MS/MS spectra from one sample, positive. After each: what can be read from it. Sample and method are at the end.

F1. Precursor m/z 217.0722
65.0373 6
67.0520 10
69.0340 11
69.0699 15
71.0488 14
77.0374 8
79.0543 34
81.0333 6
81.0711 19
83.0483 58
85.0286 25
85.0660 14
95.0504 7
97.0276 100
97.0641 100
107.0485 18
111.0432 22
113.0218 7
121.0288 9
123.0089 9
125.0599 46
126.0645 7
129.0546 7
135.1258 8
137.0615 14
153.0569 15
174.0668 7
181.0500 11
Composition C9H13O6+; not identified further. Estimated probability 0.98. Retention time: 6.5 min.
Assigned peaks: 65.0373 C5H5+ | 69.0340 C4H5O+ | 69.0699 C5H9+ | 71.0488 C4H7O+ | 77.0374 C6H5+ | 79.0543 C6H7+ | 81.0333 C5H5O+ | 81.0711 C6H9+ | 83.0483 C5H7O+ | 85.0286 C4H5O2+ | 85.0660 C5H9O+ | 95.0504 C6H7O+ | 97.0276 C5H5O2+ | 97.0641 C6H9O+ | 107.0485 C7H7O+ | 111.0432 C6H7O2+ | 113.0218 C5H5O3+ | 121.0288 C7H5O2+ (C2H8O4 lost) | 125.0599 C7H9O2+ (C2H4O4 lost) | 129.0546 C6H9O3+ (C3H4O3 lost) | 181.0500 C9H9O4+ (2 H2O lost)

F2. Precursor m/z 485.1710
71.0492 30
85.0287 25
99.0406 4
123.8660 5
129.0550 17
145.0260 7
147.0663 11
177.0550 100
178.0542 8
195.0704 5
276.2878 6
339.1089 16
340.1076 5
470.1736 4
Composition C22H29O12+; not identified further. Estimated probability 0.99. Retention time: 6.7 min.
Assigned peaks: 71.0492 C4H7O+ | 85.0287 C4H5O2+ | 129.0550 C6H9O3+ | 147.0663 C6H11O4+ | 177.0550 C10H9O3+ | 339.1089 C16H19O8+

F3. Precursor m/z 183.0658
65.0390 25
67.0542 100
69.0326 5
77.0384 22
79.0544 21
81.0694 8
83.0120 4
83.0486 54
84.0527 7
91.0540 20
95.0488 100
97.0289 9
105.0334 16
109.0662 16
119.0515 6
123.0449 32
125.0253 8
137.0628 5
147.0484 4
Composition C9H11O4+; not identified further. Estimated probability 1.00. Retention time: 7.0 min.
Assigned peaks: 65.0390 C5H5+ | 67.0542 C5H7+ | 69.0326 C4H5O+ | 77.0384 C6H5+ | 79.0544 C6H7+ | 81.0694 C6H9+ | 83.0120 C4H3O2+ | 83.0486 C5H7O+ | 91.0540 C7H7+ (C2H4O4 lost) | 95.0488 C6H7O+ (C3H4O3 lost) | 97.0289 C5H5O2+ (C4H6O2 lost) | 105.0334 C7H5O+ (C2H6O3 lost) | 123.0449 C7H7O2+ (C2H4O2 lost)

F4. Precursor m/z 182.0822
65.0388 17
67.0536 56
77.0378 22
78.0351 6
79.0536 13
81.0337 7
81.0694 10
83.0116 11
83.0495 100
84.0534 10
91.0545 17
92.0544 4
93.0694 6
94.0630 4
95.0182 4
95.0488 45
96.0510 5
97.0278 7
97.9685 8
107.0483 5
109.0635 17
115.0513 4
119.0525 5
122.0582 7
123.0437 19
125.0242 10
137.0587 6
Composition C9H12NO3+; not identified further. Estimated probability 0.99. Retention time: 7.1 min.
Assigned peaks: 65.0388 C5H5+ | 67.0536 C5H7+ | 77.0378 C6H5+ | 78.0351 C5H4N+ | 79.0536 C6H7+ | 81.0337 C5H5O+ | 81.0694 C6H9+ | 83.0116 C4H3O2+ (C5H9NO lost) | 83.0495 C5H7O+ (C4H5NO2 lost) | 91.0545 C7H7+ (C2H5NO3 lost) | 93.0694 C7H9+ (C2H3NO3 lost) | 95.0488 C6H7O+ (C3H5NO2 lost) | 97.0278 C5H5O2+ (C4H7NO lost) | 107.0483 C7H7O+ (C2H5NO2 lost) | 109.0635 C7H9O+ (C2H3NO2 lost) | 122.0582 C7H8NO+ (C2H4O2 lost) | 123.0437 C7H7O2+ (C2H5NO lost) | 125.0242 C6H5O3+ (C3H7N lost) | 137.0587 C8H9O2+ (CH3NO lost)

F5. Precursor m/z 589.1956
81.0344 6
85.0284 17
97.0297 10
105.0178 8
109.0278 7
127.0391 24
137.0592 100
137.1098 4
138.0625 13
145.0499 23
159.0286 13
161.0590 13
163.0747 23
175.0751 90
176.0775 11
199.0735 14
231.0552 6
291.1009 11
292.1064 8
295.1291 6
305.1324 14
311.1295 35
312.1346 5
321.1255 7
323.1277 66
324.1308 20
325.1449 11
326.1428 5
Composition C29H33O13+; not identified further. Estimated probability 0.99. Retention time: 7.1 min.
Assigned peaks: 81.0344 C5H5O+ | 85.0284 C4H5O2+ | 97.0297 C5H5O2+ | 105.0178 C3H5O4+ | 109.0278 C6H5O2+ | 127.0391 C6H7O3+ | 137.0592 C8H9O2+ | 145.0499 C6H9O4+ | 159.0286 C6H7O5+ | 161.0590 C10H9O2+ | 163.0747 C10H11O2+ | 175.0751 C11H11O2+ | 199.0735 C13H11O2+ | 291.1009 C19H15O3+ | 305.1324 C24H17+ | 311.1295 C19H19O4+ | 321.1255 C24H17O+ | 323.1277 C20H19O4+ | 325.1449 C20H21O4+

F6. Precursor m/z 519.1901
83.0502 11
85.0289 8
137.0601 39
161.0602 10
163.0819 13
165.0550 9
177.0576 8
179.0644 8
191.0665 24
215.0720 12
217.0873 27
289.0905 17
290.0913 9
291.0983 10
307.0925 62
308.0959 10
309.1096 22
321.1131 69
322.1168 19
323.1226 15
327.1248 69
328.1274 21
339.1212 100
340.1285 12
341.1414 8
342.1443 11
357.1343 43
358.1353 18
Composition C26H31O11+; not identified further. Estimated probability 0.98. Retention time: 7.2 min.
Assigned peaks: 83.0502 C5H7O+ | 85.0289 C4H5O2+ | 137.0601 C8H9O2+ | 161.0602 C10H9O2+ | 165.0550 C9H9O3+ | 217.0873 C13H13O3+ | 289.0905 C12H17O8+ | 291.0983 C19H15O3+ | 309.1096 C19H17O4+ | 321.1131 C20H17O4+ | 339.1212 C20H19O5+ | 357.1343 C20H21O6+

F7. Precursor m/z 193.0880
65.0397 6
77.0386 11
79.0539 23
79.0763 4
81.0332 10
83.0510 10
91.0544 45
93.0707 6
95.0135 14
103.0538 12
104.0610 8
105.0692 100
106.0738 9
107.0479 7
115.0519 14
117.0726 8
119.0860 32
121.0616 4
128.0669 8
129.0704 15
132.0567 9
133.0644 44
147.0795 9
Composition C11H13O3+; not identified further. Estimated probability 1.00. Retention time: 7.5 min.
Assigned peaks: 65.0397 C5H5+ | 77.0386 C6H5+ | 79.0539 C6H7+ | 81.0332 C5H5O+ | 91.0544 C7H7+ | 93.0707 C7H9+ | 95.0135 C5H3O2+ (C6H10O lost) | 103.0538 C8H7+ (C3H6O3 lost) | 105.0692 C8H9+ (C3H4O3 lost) | 107.0479 C7H7O+ (C4H6O2 lost) | 119.0860 C9H11+ (C2H2O3 lost) | 129.0704 C10H9+ (CH2O2 + H2O lost) | 133.0644 C9H9O+ (C2H4O2 lost) | 147.0795 C10H11O+ (CH2O2 lost)

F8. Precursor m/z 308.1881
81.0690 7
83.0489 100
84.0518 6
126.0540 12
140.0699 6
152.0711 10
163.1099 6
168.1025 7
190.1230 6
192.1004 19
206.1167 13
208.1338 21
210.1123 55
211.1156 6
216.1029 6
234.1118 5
Tentative composition C17H26NO4+. This ion alone may not settle the call. Estimated probability 0.72. Retention time: 7.5 min.
Assigned peaks: 81.0690 C6H9+ | 83.0489 C5H7O+ | 126.0540 C6H8NO2+ | 140.0699 C7H10NO2+ | 152.0711 C8H10NO2+ | 163.1099 C11H15O+ | 168.1025 C9H14NO2+ | 190.1230 C12H16NO+ | 192.1004 C11H14NO2+ | 206.1167 C12H16NO2+ | 208.1338 C12H18NO2+ | 210.1123 C11H16NO3+ (C6H10O lost) | 234.1118 C13H16NO3+ (C4H10O lost)

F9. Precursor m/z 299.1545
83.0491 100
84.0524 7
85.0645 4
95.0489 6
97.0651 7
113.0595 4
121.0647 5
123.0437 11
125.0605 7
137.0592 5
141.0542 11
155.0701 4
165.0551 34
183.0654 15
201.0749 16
Unknown. Retention time: 7.6 min.

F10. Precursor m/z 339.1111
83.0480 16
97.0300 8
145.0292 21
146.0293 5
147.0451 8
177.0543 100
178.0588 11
Composition C16H19O8+; not identified further. Estimated probability 0.99. Retention time: 7.7 min.
Assigned peaks: 83.0480 C5H7O+ | 145.0292 C9H5O2+ | 147.0451 C9H7O2+ | 177.0543 C10H9O3+

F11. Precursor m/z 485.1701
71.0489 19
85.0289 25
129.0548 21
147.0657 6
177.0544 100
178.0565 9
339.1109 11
Composition C22H29O12+; not identified further. Estimated probability 0.99. Retention time: 7.7 min.
Assigned peaks: 71.0489 C4H7O+ | 85.0289 C4H5O2+ | 129.0548 C6H9O3+ | 147.0657 C6H11O4+ | 177.0544 C10H9O3+

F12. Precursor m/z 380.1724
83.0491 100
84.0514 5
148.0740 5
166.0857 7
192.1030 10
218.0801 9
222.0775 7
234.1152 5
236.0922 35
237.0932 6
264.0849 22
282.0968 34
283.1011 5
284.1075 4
Composition C19H26NO7+; not identified further. Estimated probability 0.92. Retention time: 7.8 min.
Assigned peaks: 83.0491 C5H7O+ | 148.0740 C9H10NO+ | 166.0857 C9H12NO2+ | 192.1030 C11H14NO2+ | 218.0801 C12H12NO3+ | 222.0775 C11H12NO4+ | 236.0922 C12H14NO4+ | 264.0849 C13H14NO5+ | 282.0968 C13H16NO6+ (C6H10O lost)

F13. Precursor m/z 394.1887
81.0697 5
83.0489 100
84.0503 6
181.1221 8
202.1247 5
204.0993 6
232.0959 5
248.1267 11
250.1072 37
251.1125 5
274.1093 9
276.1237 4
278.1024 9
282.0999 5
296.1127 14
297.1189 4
Composition C20H28NO7+; not identified further. Estimated probability 0.92. Retention time: 7.8 min.
Assigned peaks: 81.0697 C6H9+ | 83.0489 C5H7O+ | 181.1221 C11H17O2+ | 232.0959 C13H14NO3+ | 248.1267 C14H18NO3+ | 250.1072 C13H16NO4+ | 274.1093 C15H16NO4+ | 276.1237 C15H18NO4+ | 278.1024 C14H16NO5+ | 296.1127 C14H18NO6+ (C6H10O lost)

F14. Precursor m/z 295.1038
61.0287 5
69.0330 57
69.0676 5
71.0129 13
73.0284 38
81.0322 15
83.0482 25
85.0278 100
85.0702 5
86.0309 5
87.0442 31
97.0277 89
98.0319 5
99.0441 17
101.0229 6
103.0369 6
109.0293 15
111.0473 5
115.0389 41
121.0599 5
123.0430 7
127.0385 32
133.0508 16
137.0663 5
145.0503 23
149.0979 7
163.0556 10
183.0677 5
Composition C11H19O9+; not identified further. Estimated probability 1.00. Retention time: 7.9 min.
Possible structures for C11H20O10 [M+H-H2O]+ (probability): Vicianose, OC1COC(OCC2OC(O)C(O)C(O)C2O)C(O)C1O, p=0.15 | O=CC(O)C(O)C(O)COC1OC(CO)C(O)C(O)C1O, p=0.03 | other, p=0.82
Assigned peaks: 61.0287 C2H5O2+ | 69.0330 C4H5O+ | 71.0129 C3H3O2+ | 73.0284 C3H5O2+ | 81.0322 C5H5O+ | 83.0482 C5H7O+ | 85.0278 C4H5O2+ | 87.0442 C4H7O2+ | 97.0277 C5H5O2+ | 99.0441 C5H7O2+ | 101.0229 C4H5O3+ | 109.0293 C6H5O2+ | 115.0389 C5H7O3+ | 123.0430 C7H7O2+ | 127.0385 C6H7O3+ | 133.0508 C5H9O4+ | 145.0503 C6H9O4+

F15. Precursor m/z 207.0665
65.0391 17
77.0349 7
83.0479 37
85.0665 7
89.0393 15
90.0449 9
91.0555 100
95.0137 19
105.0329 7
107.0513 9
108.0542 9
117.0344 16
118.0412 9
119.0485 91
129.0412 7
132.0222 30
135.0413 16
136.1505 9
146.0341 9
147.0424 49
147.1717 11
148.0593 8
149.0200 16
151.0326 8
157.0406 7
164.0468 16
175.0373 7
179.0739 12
Composition C11H11O4+; not identified further. Likely class: Cinnamic acids and derivatives. Estimated probability 1.00. Retention time: 8.0 min.
Assigned peaks: 65.0391 C5H5+ | 83.0479 C5H7O+ | 89.0393 C7H5+ | 91.0555 C7H7+ | 95.0137 C5H3O2+ | 105.0329 C7H5O+ | 117.0344 C8H5O+ (C3H6O3 lost) | 119.0485 C8H7O+ (C3H4O3 lost) | 147.0424 C9H7O2+ (C2H4O2 lost) | 175.0373 C10H7O3+ (CH4O lost)

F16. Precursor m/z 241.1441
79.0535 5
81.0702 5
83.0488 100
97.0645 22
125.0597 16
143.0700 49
Composition C13H21O4+; not identified further. Estimated probability 0.95. Retention time: 8.2 min.
Assigned peaks: 79.0535 C6H7+ | 81.0702 C6H9+ | 83.0488 C5H7O+ | 97.0645 C6H9O+ | 125.0597 C7H9O2+ | 143.0700 C7H11O3+ (C6H10O lost)

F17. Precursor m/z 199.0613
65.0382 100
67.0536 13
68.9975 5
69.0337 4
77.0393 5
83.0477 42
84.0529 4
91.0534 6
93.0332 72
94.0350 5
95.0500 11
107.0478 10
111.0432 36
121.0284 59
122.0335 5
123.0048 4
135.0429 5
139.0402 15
Composition C9H11O5+; not identified further. Estimated probability 1.00. Retention time: 8.4 min.
Assigned peaks: 65.0382 C5H5+ | 67.0536 C5H7+ | 68.9975 C3HO2+ | 69.0337 C4H5O+ | 77.0393 C6H5+ | 83.0477 C5H7O+ | 91.0534 C7H7+ | 93.0332 C6H5O+ | 95.0500 C6H7O+ | 107.0478 C7H7O+ (C2H4O4 lost) | 111.0432 C6H7O2+ (C3H4O3 lost) | 121.0284 C7H5O2+ (C2H6O3 lost) | 135.0429 C8H7O2+ (CH2O2 + H2O lost) | 139.0402 C7H7O3+ (C2H4O2 lost)

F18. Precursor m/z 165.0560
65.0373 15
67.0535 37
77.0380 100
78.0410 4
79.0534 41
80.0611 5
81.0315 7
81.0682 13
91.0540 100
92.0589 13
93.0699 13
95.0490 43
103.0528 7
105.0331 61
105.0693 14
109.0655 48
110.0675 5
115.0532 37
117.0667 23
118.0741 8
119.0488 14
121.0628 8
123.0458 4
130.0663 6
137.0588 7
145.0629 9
Composition C9H9O3+; not identified further. Estimated probability 1.00. Retention time: 9.0 min.
Assigned peaks: 65.0373 C5H5+ | 67.0535 C5H7+ (C4H2O3 lost) | 77.0380 C6H5+ (C3H4O3 lost) | 79.0534 C6H7+ (C3H2O3 lost) | 81.0682 C6H9+ (C3O3 lost) | 91.0540 C7H7+ (C2H2O3 lost) | 93.0699 C7H9+ (C2O3 lost) | 95.0490 C6H7O+ (C3H2O2 lost) | 103.0528 C8H7+ (CH2O3 lost) | 105.0331 C7H5O+ (C2H4O2 lost) | 109.0655 C7H9O+ (C2O2 lost) | 119.0488 C8H7O+ (CH2O2 lost) | 137.0588 C8H9O2+ (CO lost)

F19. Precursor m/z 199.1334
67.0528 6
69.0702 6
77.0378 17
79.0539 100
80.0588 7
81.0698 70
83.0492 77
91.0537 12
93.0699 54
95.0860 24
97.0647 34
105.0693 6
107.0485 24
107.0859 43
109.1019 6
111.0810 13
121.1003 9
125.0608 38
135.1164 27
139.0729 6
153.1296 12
Composition C11H19O3+; not identified further. Estimated probability 0.99. Retention time: 9.0 min.
Assigned peaks: 67.0528 C5H7+ | 69.0702 C5H9+ | 77.0378 C6H5+ | 79.0539 C6H7+ | 81.0698 C6H9+ | 83.0492 C5H7O+ | 91.0537 C7H7+ | 93.0699 C7H9+ | 95.0860 C7H11+ | 97.0647 C6H9O+ | 105.0693 C8H9+ (C3H10O3 lost) | 107.0485 C7H7O+ (C4H12O2 lost) | 107.0859 C8H11+ (C3H8O3 lost) | 109.1019 C8H13+ (C3H6O3 lost) | 111.0810 C7H11O+ (C4H8O2 lost) | 121.1003 C9H13+ (C2H6O3 lost) | 125.0608 C7H9O2+ (C4H10O lost) | 135.1164 C10H15+ (CH2O2 + H2O lost)

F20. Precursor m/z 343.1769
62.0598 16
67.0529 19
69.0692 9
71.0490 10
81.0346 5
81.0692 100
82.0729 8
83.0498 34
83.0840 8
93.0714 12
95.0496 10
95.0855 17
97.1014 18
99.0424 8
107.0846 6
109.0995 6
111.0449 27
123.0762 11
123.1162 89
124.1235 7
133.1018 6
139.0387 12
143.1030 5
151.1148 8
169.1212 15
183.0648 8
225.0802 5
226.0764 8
Composition C17H27O7+; not identified further. Estimated probability 0.92. Retention time: 9.1 min.
Assigned peaks: 67.0529 C5H7+ | 69.0692 C5H9+ | 71.0490 C4H7O+ | 81.0346 C5H5O+ | 81.0692 C6H9+ | 83.0498 C5H7O+ | 83.0840 C6H11+ | 95.0496 C6H7O+ | 95.0855 C7H11+ | 97.1014 C7H13+ | 99.0424 C5H7O2+ | 107.0846 C8H11+ | 109.0995 C8H13+ | 111.0449 C6H7O2+ | 123.1162 C9H15+ | 133.1018 C10H13+ | 139.0387 C7H7O3+ | 169.1212 C10H17O2+ | 183.0648 C9H11O4+

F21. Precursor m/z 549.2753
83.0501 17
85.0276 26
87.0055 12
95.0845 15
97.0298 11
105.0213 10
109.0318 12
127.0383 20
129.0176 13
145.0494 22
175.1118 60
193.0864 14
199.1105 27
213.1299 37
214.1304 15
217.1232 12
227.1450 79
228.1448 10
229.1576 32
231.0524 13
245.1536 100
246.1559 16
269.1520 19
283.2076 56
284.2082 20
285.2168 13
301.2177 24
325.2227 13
No confident match or formula. Retention time: 9.4 min.

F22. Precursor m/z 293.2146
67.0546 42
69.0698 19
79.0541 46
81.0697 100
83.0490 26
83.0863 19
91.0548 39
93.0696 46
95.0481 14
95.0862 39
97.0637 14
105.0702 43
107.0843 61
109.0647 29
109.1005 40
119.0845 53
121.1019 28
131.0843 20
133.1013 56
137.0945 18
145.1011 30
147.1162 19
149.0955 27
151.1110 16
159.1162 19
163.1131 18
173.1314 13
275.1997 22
Composition C18H29O3+; not identified further. Estimated probability 1.00. Retention time: 9.5 min.
Assigned peaks: 67.0546 C5H7+ | 69.0698 C5H9+ | 79.0541 C6H7+ | 81.0697 C6H9+ | 83.0490 C5H7O+ | 83.0863 C6H11+ | 91.0548 C7H7+ | 93.0696 C7H9+ | 95.0481 C6H7O+ | 95.0862 C7H11+ | 97.0637 C6H9O+ | 105.0702 C8H9+ | 107.0843 C8H11+ | 109.0647 C7H9O+ | 109.1005 C8H13+ | 119.0845 C9H11+ | 121.1019 C9H13+ | 131.0843 C10H11+ | 133.1013 C10H13+ | 137.0945 C9H13O+ | 145.1011 C11H13+ | 147.1162 C11H15+ | 149.0955 C10H13O+ | 151.1110 C10H15O+ | 159.1162 C12H15+ | 173.1314 C13H17+ | 275.1997 C18H27O2+ (H2O lost)

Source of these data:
The study covers: Myoporeae, Eremophila, Bontia daphnoides, Myoporum
Acquired on: micrOTOF-Q II
Preparation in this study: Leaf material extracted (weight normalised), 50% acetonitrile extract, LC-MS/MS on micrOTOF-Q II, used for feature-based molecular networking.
This injection: material: leaf extract
Title: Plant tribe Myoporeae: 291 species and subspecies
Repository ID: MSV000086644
